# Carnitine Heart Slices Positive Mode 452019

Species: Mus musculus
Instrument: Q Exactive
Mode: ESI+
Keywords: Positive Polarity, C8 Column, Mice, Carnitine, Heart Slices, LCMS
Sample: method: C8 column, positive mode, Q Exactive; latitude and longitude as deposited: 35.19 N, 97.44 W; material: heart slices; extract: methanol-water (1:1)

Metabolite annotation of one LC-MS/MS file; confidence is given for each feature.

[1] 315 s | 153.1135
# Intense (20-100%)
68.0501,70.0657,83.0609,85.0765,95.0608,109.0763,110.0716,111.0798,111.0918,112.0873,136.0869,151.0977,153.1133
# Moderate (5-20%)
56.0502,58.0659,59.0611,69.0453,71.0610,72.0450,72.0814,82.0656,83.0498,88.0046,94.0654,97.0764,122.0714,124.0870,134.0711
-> The ion is C7H13N4+. (p = 0.98)

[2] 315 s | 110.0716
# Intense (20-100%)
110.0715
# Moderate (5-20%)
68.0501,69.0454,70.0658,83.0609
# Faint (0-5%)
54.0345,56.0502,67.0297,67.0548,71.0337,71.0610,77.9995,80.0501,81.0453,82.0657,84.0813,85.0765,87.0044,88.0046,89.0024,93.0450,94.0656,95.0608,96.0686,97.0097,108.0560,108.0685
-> Assigned ions: 70.0658 C4H8N+, 69.0454 C3H5N2+. The ion is C5H8N3+. (p = 1.00)

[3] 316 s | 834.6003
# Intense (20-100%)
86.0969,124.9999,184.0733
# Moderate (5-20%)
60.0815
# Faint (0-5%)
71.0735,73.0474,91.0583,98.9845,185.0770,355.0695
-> [M+H]+ of PC 40:6, C48H84NO8P (rule-based lipid annotation). Only the total of carbons and double bonds is known.

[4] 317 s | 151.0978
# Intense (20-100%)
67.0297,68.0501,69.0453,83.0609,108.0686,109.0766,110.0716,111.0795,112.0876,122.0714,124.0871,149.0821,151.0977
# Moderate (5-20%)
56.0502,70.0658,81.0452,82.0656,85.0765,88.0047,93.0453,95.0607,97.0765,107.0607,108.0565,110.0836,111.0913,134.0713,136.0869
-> The ion is C7H11N4+. (p = 0.91)

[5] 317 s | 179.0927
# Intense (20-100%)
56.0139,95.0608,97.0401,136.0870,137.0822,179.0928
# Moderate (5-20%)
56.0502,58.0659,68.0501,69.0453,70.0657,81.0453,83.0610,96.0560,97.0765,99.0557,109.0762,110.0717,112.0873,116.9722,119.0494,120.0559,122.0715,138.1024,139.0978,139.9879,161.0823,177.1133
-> Fragment formulas: 137.0822 C6H9N4+, 136.0870 C7H10N3+, 110.0717 C5H8N3+, 97.0401 C4H5N2O+, 95.0608 C5H7N2+, 56.0139 C2H2NO+. The ion is C8H11N4O+. (p = 0.98)

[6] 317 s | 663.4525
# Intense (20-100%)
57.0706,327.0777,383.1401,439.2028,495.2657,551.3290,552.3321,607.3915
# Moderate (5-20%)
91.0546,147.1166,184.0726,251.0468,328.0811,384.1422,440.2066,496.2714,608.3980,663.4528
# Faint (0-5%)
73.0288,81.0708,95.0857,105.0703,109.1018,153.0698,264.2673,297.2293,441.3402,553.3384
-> Fragment formulas: 439.2028 C26H32O4P+, 327.0777 C18H16O4P+. Level 3: C42H63O4P | [M+H]+ | Tris(2,4-di-tert-butylphenyl)phosphate or isomer | CC(C)(C)c1ccc(OP(=O)(Oc2ccc(C(C)(C)C)cc2C(C)(C)C)Oc2ccc(C(C)(C)C)cc2C(C)(C)C)c(C(C)(C)C)c1

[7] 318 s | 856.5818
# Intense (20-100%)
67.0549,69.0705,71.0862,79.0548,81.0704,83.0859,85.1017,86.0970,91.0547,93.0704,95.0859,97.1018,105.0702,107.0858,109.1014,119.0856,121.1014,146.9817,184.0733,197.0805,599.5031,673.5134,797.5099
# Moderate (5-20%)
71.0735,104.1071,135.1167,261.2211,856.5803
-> [M+Na]+ of PC 40:6, C48H84NO8P. Another ion of the same compound would help confirm this. (p = 0.92)

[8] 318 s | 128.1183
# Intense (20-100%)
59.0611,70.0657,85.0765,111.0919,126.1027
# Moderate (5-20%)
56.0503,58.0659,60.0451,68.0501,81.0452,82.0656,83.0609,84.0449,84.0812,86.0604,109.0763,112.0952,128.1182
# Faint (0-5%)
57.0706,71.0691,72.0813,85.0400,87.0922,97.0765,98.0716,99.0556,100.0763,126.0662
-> The ion is C6H14N3+. (p = 0.99)
